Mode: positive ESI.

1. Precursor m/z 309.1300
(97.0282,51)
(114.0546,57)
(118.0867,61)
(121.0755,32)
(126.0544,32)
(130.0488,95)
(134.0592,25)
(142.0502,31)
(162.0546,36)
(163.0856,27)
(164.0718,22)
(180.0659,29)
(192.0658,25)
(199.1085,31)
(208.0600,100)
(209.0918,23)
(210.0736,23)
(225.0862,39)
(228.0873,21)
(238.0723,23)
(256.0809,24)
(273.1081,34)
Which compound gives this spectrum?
Likely formula C11H20N2O8 ([M+H]+, ion C11H21N2O8+). Likely class: Carboxylic acids and derivatives. (p = 0.96). tR 19 s.
Possible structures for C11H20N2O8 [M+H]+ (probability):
  NC(=O)CCC(NCC(=O)C(O)C(O)C(O)CO)C(=O)O (31%)
  not listed (69%)
Peaks:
  97.0282 = C5H5O2+
  114.0546 = C5H8NO2+
  118.0867 = C5H12NO2+
  121.0755 = C7H9N2+
  126.0544 = C6H8NO2+
  130.0488 = C5H8NO3+
  134.0592 = C8H8NO+
  142.0502 = C6H8NO3+
  162.0546 = C9H8NO2+
  163.0856 = C9H11N2O+
  180.0659 = C9H10NO3+
  192.0658 = C10H10NO3+
  199.1085 = C9H15N2O3+
  208.0600 = C10H10NO4+
  209.0918 = C10H13N2O3+
  225.0862 = C10H13N2O4+ (loss of CH8O4)
  228.0873 = C10H14NO5+ (loss of CH7NO3)
  238.0723 = C11H12NO5+ (loss of H9NO3)
  256.0809 = C11H14NO6+ (loss of 2 H2O + NH3)
  273.1081 = C11H17N2O6+ (loss of 2 H2O)

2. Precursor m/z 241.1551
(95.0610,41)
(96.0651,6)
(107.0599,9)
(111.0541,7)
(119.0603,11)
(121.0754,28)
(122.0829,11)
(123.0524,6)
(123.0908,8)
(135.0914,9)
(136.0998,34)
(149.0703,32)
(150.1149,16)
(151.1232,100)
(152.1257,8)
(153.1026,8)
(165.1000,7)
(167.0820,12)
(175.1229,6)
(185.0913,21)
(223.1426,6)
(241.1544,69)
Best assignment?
Likely formula C12H20N2O3 ([M+H]+, ion C12H21N2O3+). (p = 0.90). tR 29 s.
Peaks:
  95.0610 = C5H7N2+
  107.0599 = C6H7N2+
  111.0541 = C5H7N2O+
  119.0603 = C7H7N2+
  121.0754 = C7H9N2+
  122.0829 = C7H10N2+•
  123.0908 = C7H11N2+
  135.0914 = C8H11N2+
  136.0998 = C8H12N2+•
  150.1149 = C9H14N2+•
  151.1232 = C9H15N2+ (loss of C3H6O3)
  153.1026 = C8H13N2O+ (loss of C4H8O2)
  167.0820 = C8H11N2O2+ (loss of C4H10O)
  175.1229 = C11H15N2+ (loss of CH6O3)
  185.0913 = C8H13N2O3+ (loss of C4H8)
  223.1426 = C12H19N2O2+ (loss of H2O)
  241.1544 = C12H21N2O3+ (precursor)

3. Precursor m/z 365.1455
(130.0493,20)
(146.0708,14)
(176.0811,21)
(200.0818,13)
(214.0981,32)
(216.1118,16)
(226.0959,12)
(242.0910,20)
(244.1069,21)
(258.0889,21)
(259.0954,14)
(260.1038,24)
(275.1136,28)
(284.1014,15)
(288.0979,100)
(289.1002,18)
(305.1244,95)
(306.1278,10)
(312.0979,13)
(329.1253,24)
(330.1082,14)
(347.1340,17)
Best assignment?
Likely formula C16H20N4O6 ([M+H]+, ion C16H21N4O6+). (p = 0.94). tR 34 s.
Peaks:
  130.0493 = C5H8NO3+
  146.0708 = C8H8N3+
  176.0811 = C9H10N3O+
  200.0818 = C11H10N3O+
  214.0981 = C12H12N3O+
  216.1118 = C12H14N3O+
  226.0959 = C13H12N3O+
  242.0910 = C13H12N3O2+
  244.1069 = C13H14N3O2+
  260.1038 = C13H14N3O3+
  275.1136 = C13H15N4O3+ (loss of C3H6O3)
  284.1014 = C15H14N3O3+ (loss of CH7NO3)
  288.0979 = C14H14N3O4+ (loss of C2H7NO2)
  305.1244 = C14H17N4O4+ (loss of C2H4O2)
  312.0979 = C16H14N3O4+ (loss of 2 H2O + NH3)
  329.1253 = C16H17N4O4+ (loss of 2 H2O)
  330.1082 = C16H16N3O5+ (loss of H2O + NH3)
  347.1340 = C16H19N4O5+ (loss of H2O)

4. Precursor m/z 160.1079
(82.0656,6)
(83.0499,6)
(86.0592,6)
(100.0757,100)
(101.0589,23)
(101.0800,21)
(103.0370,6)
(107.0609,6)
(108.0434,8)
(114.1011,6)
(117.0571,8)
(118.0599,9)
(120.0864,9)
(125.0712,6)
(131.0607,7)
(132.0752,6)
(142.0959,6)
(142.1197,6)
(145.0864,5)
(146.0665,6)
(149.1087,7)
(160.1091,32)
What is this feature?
Likely formula C6H13N3O2 ([M+H]+, ion C6H14N3O2+). (p = 0.93). tR 35 s.
Possible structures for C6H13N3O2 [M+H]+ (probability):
  delta-guanidinovaleric acid, N=C(N)NCCCCC(=O)O (19%)
  not listed (81%)
Peaks:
  82.0656 = C5H8N+ (loss of CH6N2O2)
  83.0499 = C5H7O+ (loss of CH7N3O)
  86.0592 = C4H8NO+ (loss of C2H6N2O)
  100.0757 = C5H10NO+ (loss of CH4N2O)
  101.0589 = C5H9O2+ (loss of CH5N3)
  107.0609 = C6H7N2+ (loss of 2 H2O + NH3)
  118.0599 = C3H8N3O2+ (loss of C3H6)
  125.0712 = C6H9N2O+ (loss of H2O + NH3)
  160.1091 = C6H14N3O2+ (precursor)

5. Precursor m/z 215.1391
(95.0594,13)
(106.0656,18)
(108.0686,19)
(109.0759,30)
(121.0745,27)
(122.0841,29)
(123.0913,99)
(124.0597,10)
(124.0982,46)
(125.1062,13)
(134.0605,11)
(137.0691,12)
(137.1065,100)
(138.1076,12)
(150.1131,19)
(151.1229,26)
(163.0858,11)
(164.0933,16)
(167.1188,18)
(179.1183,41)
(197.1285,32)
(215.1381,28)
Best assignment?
Likely formula C10H18N2O3 ([M+H]+, ion C10H19N2O3+). (p = 0.96). tR 38 s.
Peaks:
  95.0594 = C5H7N2+
  106.0656 = C7H8N+
  108.0686 = C6H8N2+•
  109.0759 = C6H9N2+
  122.0841 = C7H10N2+•
  123.0913 = C7H11N2+ (loss of C3H8O3)
  125.1062 = C7H13N2+ (loss of C3H6O3)
  134.0605 = C8H8NO+ (loss of C2H11NO2)
  137.1065 = C8H13N2+ (loss of C2H6O3)
  150.1131 = C6H16NO3+ (loss of C4H3N)
  151.1229 = C9H15N2+ (loss of CH2O2 + H2O)
  163.0858 = C9H11N2O+ (loss of CH8O2)
  164.0933 = C9H12N2O+•
  167.1188 = C9H15N2O+ (loss of CH4O2)
  179.1183 = C10H15N2O+ (loss of 2 H2O)
  197.1285 = C10H17N2O2+ (loss of H2O)
  215.1381 = C10H19N2O3+ (precursor)

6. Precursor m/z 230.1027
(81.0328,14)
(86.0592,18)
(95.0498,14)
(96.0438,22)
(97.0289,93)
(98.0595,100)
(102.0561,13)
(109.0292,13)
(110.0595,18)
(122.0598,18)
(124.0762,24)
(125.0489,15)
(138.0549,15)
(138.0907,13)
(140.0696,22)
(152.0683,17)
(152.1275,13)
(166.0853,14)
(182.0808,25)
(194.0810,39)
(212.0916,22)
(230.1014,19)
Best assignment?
Composition C10H16NO5+; not identified further. (p = 0.99). tR 47 s.
Possible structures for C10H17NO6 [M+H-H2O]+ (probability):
  1-[(2,3,4,5-tetrahydroxyoxan-2-yl)methyl]pyrrolidin-2-one, O=C1CCCN1CC1(O)OCC(O)C(O)C1O (21%)
  not listed (79%)
Peaks:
  81.0328 = C5H5O+
  86.0592 = C4H8NO+
  95.0498 = C6H7O+
  96.0438 = C5H6NO+
  97.0289 = C5H5O2+
  98.0595 = C5H8NO+
  102.0561 = C4H8NO2+
  109.0292 = C6H5O2+
  110.0595 = C6H8NO+
  122.0598 = C7H8NO+
  124.0762 = C7H10NO+
  138.0549 = C7H8NO2+ (loss of C3H8O3)
  138.0907 = C8H12NO+ (loss of C2H4O4)
  140.0696 = C7H10NO2+ (loss of C3H6O3)
  166.0853 = C9H12NO2+ (loss of CH2O2 + H2O)
  182.0808 = C9H12NO3+ (loss of CH4O2)
  194.0810 = C10H12NO3+ (loss of 2 H2O)
  212.0916 = C10H14NO4+ (loss of H2O)
  230.1014 = C10H16NO5+ (precursor)

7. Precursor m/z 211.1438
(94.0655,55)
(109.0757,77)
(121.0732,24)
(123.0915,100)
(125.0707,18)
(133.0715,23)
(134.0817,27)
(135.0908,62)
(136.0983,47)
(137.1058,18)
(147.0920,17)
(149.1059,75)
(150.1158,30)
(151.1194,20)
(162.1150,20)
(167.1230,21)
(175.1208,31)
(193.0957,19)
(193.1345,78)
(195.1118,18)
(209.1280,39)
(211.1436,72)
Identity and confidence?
Composition C11H19N2O2+; not identified further. (p = 0.99). tR 55 s.
Peaks:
  94.0655 = C6H8N+
  109.0757 = C6H9N2+
  123.0915 = C7H11N2+ (loss of C4H8O2)
  125.0707 = C6H9N2O+ (loss of C5H10O)
  135.0908 = C8H11N2+ (loss of C3H8O2)
  136.0983 = C8H12N2+•
  147.0920 = C9H11N2+ (loss of C2H8O2)
  150.1158 = C9H14N2+•
  162.1150 = C10H14N2+•
  193.1345 = C11H17N2O+ (loss of H2O)
  195.1118 = C10H15N2O2+ (loss of CH4)
  211.1436 = C11H19N2O2+ (precursor)

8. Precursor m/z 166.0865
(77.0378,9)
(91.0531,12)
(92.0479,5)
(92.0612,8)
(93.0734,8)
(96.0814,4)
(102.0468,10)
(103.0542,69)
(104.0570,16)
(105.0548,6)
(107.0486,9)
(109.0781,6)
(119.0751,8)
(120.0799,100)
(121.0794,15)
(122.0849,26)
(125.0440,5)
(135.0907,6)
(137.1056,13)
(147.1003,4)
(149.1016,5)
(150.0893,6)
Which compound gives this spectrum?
Composition C9H12NO2+; not identified further. (p = 1.00). tR 62 s.
Possible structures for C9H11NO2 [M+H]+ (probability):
  Phenylalanine, NC(Cc1ccccc1)C(=O)O (24%)
  not listed (76%)
Peaks:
  77.0378 = C6H5+ (loss of C3H7NO2)
  91.0531 = C7H7+ (loss of C2H5NO2)
  96.0814 = C6H10N+ (loss of C3H2O2)
  102.0468 = C8H6+•
  103.0542 = C8H7+ (loss of CH5NO2)
  107.0486 = C7H7O+ (loss of C2H5NO)
  120.0799 = C8H10N+ (loss of CH2O2)

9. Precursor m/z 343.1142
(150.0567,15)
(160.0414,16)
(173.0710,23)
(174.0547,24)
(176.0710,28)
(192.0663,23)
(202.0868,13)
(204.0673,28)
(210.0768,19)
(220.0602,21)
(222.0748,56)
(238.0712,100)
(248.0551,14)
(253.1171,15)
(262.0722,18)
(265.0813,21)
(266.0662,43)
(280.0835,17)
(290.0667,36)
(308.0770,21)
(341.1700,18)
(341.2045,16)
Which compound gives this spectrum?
Composition C14H19N2O8+; not identified further. (p = 0.97). tR 69 s.
Peaks:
  173.0710 = C10H9N2O+
  174.0547 = C10H8NO2+
  176.0710 = C10H10NO2+
  192.0663 = C10H10NO3+
  202.0868 = C12H12NO2+
  210.0768 = C10H12NO4+
  220.0602 = C11H10NO4+
  222.0748 = C11H12NO4+
  238.0712 = C11H12NO5+
  248.0551 = C12H10NO5+ (loss of C2H9NO3)
  253.1171 = C12H17N2O4+ (loss of C2H2O4)
  262.0722 = C13H12NO5+ (loss of CH7NO3)
  265.0813 = C12H13N2O5+ (loss of C2H6O3)
  266.0662 = C12H12NO6+ (loss of C2H7NO2)
  280.0835 = C13H14NO6+ (loss of CH5NO2)
  290.0667 = C14H12NO6+ (loss of 2 H2O + NH3)
  308.0770 = C14H14NO7+ (loss of H2O + NH3)

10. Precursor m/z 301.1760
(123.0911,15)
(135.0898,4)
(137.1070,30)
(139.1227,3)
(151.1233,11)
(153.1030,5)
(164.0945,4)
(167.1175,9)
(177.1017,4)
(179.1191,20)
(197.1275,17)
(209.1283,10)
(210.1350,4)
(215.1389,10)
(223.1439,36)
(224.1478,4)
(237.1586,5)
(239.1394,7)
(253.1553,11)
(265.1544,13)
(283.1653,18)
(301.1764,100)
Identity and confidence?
Level 4: C14H24N2O5 | [M+H]+. tR 72 s.
Peaks:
  123.0911 = C7H11N2+
  137.1070 = C8H13N2+
  139.1227 = C8H15N2+
  151.1233 = C9H15N2+
  153.1030 = C8H13N2O+
  167.1175 = C9H15N2O+
  179.1191 = C10H15N2O+
  197.1275 = C10H17N2O2+
  209.1283 = C11H17N2O2+ (loss of C3H8O3)
  210.1350 = C8H20NO5+ (loss of C6H5N)
  215.1389 = C10H19N2O3+ (loss of C4H6O2)
  223.1439 = C12H19N2O2+ (loss of C2H6O3)
  237.1586 = C13H21N2O2+ (loss of CH2O2 + H2O)
  239.1394 = C12H19N2O3+ (loss of C2H6O2)
  253.1553 = C13H21N2O3+ (loss of CH4O2)
  265.1544 = C14H21N2O3+ (loss of 2 H2O)
  283.1653 = C14H23N2O4+ (loss of H2O)
  301.1764 = C14H25N2O5+ (precursor)

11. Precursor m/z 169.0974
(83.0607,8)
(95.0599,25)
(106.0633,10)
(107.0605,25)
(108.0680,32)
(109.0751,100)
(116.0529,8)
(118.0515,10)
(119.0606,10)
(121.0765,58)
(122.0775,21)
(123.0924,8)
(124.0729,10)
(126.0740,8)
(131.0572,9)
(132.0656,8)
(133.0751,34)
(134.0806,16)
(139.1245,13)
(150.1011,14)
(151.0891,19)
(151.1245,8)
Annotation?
Likely formula C8H12N2O2 ([M+H]+, ion C8H13N2O2+). (p = 0.97). tR 81 s.
Peaks:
  83.0607 = C4H7N2+ (loss of C4H6O2)
  95.0599 = C5H7N2+ (loss of C3H6O2)
  107.0605 = C6H7N2+ (loss of C2H6O2)
  108.0680 = C6H8N2+•
  109.0751 = C6H9N2+ (loss of C2H4O2)
  118.0515 = C7H6N2+•
  119.0606 = C7H7N2+ (loss of CH6O2)
  121.0765 = C7H9N2+ (loss of CH4O2)
  123.0924 = C7H11N2+ (loss of CH2O2)
  133.0751 = C8H9N2+ (loss of 2 H2O)

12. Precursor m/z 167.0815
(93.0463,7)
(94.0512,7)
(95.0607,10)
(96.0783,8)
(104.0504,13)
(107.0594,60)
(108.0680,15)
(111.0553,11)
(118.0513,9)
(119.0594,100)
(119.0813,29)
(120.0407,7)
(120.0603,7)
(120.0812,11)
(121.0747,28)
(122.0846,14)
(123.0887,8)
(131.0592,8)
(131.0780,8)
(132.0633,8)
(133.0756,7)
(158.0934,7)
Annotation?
Likely formula C8H10N2O2 ([M+H]+, ion C8H11N2O2+). (p = 0.74). tR 85 s.
Possible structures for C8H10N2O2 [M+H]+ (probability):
  [(7S)-7,8-dihydro-5H-pyrano[3,4-b]pyrazin-7-yl]methanol, OCC1Cc2nccnc2CO1 (24%)
  5,7,8,9-tetrahydrooxepino[3,4-b]pyrazin-8-ol, OC1COCc2nccnc2C1 (21%)
  not listed (55%)
Peaks:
  95.0607 = C5H7N2+ (loss of C3H4O2)
  104.0504 = C7H6N+ (loss of CH5NO2)
  107.0594 = C6H7N2+ (loss of C2H4O2)
  108.0680 = C6H8N2+•
  111.0553 = C5H7N2O+ (loss of C3H4O)
  119.0594 = C7H7N2+ (loss of CH4O2)
  121.0747 = C7H9N2+ (loss of CH2O2)
  122.0846 = C7H10N2+•
  131.0592 = C8H7N2+ (loss of 2 H2O)

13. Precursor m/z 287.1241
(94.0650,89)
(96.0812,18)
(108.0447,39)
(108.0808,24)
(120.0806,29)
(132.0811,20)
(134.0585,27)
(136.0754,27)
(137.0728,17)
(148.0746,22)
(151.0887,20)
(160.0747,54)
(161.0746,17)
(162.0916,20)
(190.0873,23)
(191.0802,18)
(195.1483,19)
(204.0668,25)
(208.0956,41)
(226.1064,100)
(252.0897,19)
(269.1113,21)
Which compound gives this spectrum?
Ion formula probably C12H19N2O6+. (p = 0.53). tR 88 s.
Possible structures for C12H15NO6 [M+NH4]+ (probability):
  6-anilino-3,4,5-trihydroxyoxane-2-carboxylic acid, O=C(O)C1OC(Nc2ccccc2)C(O)C(O)C1O (10%)
  not listed (90%)
Peaks:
  94.0650 = C6H8N+
  96.0812 = C6H10N+
  108.0447 = C6H6NO+
  108.0808 = C7H10N+
  120.0806 = C8H10N+
  132.0811 = C9H10N+
  136.0754 = C8H10NO+
  148.0746 = C9H10NO+
  160.0747 = C10H10NO+
  162.0916 = C10H12NO+
  190.0873 = C11H12NO2+ (loss of CH7NO4)
  191.0802 = C10H11N2O2+ (loss of C2H8O4)
  204.0668 = C11H10NO3+ (loss of CH9NO3)
  208.0956 = C11H14NO3+ (loss of CH5NO3)
  226.1064 = C11H16NO4+ (loss of CH3NO2)
  269.1113 = C12H17N2O5+ (loss of H2O)

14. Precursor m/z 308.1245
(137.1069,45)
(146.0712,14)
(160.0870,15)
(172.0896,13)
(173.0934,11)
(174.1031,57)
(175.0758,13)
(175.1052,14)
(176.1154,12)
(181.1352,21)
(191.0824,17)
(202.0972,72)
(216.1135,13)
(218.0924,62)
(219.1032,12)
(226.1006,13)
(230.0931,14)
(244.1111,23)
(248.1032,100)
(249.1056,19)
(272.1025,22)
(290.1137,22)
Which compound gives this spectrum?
Likely formula C14H17N3O5 ([M+H]+, ion C14H18N3O5+). (p = 0.92). tR 104 s.
Peaks:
  137.1069 = C8H13N2+
  146.0712 = C8H8N3+
  160.0870 = C9H10N3+
  173.0934 = C10H11N3+•
  174.1031 = C10H12N3+
  175.0758 = C11H11O2+
  191.0824 = C10H11N2O2+
  202.0972 = C11H12N3O+
  216.1135 = C12H14N3O+ (loss of C2H4O4)
  218.0924 = C11H12N3O2+ (loss of C3H6O3)
  230.0931 = C12H12N3O2+ (loss of C2H6O3)
  248.1032 = C12H14N3O3+ (loss of C2H4O2)
  272.1025 = C14H14N3O3+ (loss of 2 H2O)
  290.1137 = C14H16N3O4+ (loss of H2O)

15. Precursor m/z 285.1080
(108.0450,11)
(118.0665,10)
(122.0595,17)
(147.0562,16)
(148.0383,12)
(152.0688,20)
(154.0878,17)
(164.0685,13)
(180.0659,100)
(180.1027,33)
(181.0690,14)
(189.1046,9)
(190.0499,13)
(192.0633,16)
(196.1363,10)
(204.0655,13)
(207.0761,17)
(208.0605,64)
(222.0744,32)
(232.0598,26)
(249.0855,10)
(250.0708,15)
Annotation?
Composition C12H17N2O6+; not identified further. (p = 0.94). tR 107 s.
Peaks:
  108.0450 = C6H6NO+
  122.0595 = C7H8NO+
  147.0562 = C8H7N2O+
  148.0383 = C8H6NO2+
  180.0659 = C9H10NO3+
  180.1027 = C10H14NO2+
  190.0499 = C10H8NO3+ (loss of C2H9NO3)
  204.0655 = C11H10NO3+ (loss of CH7NO3)
  207.0761 = C10H11N2O3+ (loss of C2H6O3)
  208.0605 = C10H10NO4+ (loss of C2H7NO2)
  222.0744 = C11H12NO4+ (loss of CH5NO2)
  232.0598 = C12H10NO4+ (loss of 2 H2O + NH3)
  249.0855 = C12H13N2O4+ (loss of 2 H2O)
  250.0708 = C12H12NO5+ (loss of H2O + NH3)

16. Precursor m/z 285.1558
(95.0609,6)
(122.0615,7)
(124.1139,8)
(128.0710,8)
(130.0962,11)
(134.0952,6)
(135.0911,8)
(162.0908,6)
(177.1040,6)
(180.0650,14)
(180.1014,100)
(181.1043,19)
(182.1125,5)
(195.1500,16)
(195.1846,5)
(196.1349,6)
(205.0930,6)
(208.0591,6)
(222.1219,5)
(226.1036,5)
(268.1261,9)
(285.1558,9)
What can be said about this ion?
Best formula C12H20N4O4 as [M+H]+; not identified further. tR 109 s.
Peaks:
  95.0609 = C5H7N2+
  128.0710 = C6H10NO2+
  130.0962 = C5H12N3O+
  134.0952 = C9H12N+
  135.0911 = C8H11N2+
  162.0908 = C10H12NO+
  180.0650 = C9H10NO3+
  180.1014 = C10H14NO2+
  182.1125 = C5H16N3O4+
  195.1500 = C11H19N2O+ (loss of CH2N2O3)
  205.0930 = C6H13N4O4+ (loss of C6H8)
  222.1219 = C11H16N3O2+ (loss of CH5NO2)
  285.1558 = C12H21N4O4+ (precursor)

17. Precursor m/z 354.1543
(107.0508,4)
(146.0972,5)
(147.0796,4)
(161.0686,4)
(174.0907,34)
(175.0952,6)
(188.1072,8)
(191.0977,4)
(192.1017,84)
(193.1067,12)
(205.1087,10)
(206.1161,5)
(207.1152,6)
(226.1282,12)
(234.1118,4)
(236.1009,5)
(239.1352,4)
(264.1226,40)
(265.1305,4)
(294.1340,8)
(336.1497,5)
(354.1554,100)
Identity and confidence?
Composition C17H24NO7+; not identified further. (p = 0.99). tR 147 s.
Peaks:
  146.0972 = C10H12N+
  147.0796 = C10H11O+
  174.0907 = C11H12NO+
  188.1072 = C12H14NO+
  192.1017 = C11H14NO2+
  205.1087 = C12H15NO2+•
  206.1161 = C12H16NO2+
  207.1152 = C16H15+
  234.1118 = C13H16NO3+
  264.1226 = C14H18NO4+ (loss of C3H6O3)
  294.1340 = C15H20NO5+ (loss of C2H4O2)
  354.1554 = C17H24NO7+ (precursor)

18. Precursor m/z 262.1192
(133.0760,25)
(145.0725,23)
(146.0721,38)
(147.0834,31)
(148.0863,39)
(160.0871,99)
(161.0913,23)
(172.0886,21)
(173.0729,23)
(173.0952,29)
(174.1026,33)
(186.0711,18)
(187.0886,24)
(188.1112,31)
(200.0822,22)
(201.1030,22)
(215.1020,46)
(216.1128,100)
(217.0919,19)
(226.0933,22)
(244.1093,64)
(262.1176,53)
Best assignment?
Ion formula probably C13H16N3O3+. (p = 0.81). tR 167 s.
Peaks:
  133.0760 = C8H9N2+
  146.0721 = C8H8N3+
  148.0863 = C8H10N3+
  160.0871 = C9H10N3+
  172.0886 = C12H12O+•
  173.0952 = C12H13O+ (loss of CH3N3O2)
  174.1026 = C10H12N3+ (loss of C3H4O3)
  200.0822 = C11H10N3O+ (loss of C2H6O2)
  201.1030 = C12H13N2O+ (loss of CH3NO2)
  216.1128 = C12H14N3O+ (loss of CH2O2)
  244.1093 = C13H14N3O2+ (loss of H2O)
  262.1176 = C13H16N3O3+ (precursor)

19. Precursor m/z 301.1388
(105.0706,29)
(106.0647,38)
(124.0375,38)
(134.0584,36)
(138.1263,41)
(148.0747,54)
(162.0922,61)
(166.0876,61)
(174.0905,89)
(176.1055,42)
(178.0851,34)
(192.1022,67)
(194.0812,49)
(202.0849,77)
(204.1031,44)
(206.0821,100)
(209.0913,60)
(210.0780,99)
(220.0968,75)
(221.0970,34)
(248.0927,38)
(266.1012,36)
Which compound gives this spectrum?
Composition C13H21N2O6+; not identified further. (p = 0.97). tR 167 s.
Peaks:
  105.0706 = C8H9+
  106.0647 = C7H8N+
  148.0747 = C9H10NO+
  162.0922 = C10H12NO+
  174.0905 = C11H12NO+
  176.1055 = C11H14NO+
  178.0851 = C10H12NO2+
  192.1022 = C11H14NO2+
  194.0812 = C10H12NO3+
  202.0849 = C12H12NO2+ (loss of CH9NO4)
  204.1031 = C12H14NO2+ (loss of CH7NO4)
  206.0821 = C11H12NO3+ (loss of C2H9NO3)
  209.0913 = C10H13N2O3+ (loss of C3H8O3)
  210.0780 = C13H10N2O+•
  220.0968 = C12H14NO3+ (loss of CH7NO3)
  248.0927 = C13H14NO4+ (loss of 2 H2O + NH3)
  266.1012 = C13H16NO5+ (loss of H2O + NH3)

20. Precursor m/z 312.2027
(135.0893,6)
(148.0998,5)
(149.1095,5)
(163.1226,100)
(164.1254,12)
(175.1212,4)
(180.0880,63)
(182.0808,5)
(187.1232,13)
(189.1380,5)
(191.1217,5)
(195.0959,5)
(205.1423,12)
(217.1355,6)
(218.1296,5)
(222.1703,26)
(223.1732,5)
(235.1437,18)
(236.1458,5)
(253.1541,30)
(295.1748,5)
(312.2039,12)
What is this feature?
Formula C14H25N5O3 ([M+H]+), rings plus double bonds: 5. No structure assigned. tR 172 s.
Peaks:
  163.1226 = C10H15N2+
  180.0880 = C7H10N5O+
  182.0808 = C9H12NO3+
  187.1232 = C12H15N2+
  189.1380 = C12H17N2+
  218.1296 = C12H16N3O+ (loss of C2H10N2O2)
  222.1703 = C11H20N5+ (loss of C3H6O3)
  235.1437 = C13H19N2O2+ (loss of CH7N3O)
  253.1541 = C13H21N2O3+ (loss of CH5N3)
  295.1748 = C14H23N4O3+ (loss of NH3)
  312.2039 = C14H26N5O3+ (precursor)

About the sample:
Organism or sample type: Solanum tuberosum
Acquired on: maXis Impact
Material: potato tuber
Method: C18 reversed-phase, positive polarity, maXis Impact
Treatment: Chips
Flesh color: Red
Strain: All Red
Project: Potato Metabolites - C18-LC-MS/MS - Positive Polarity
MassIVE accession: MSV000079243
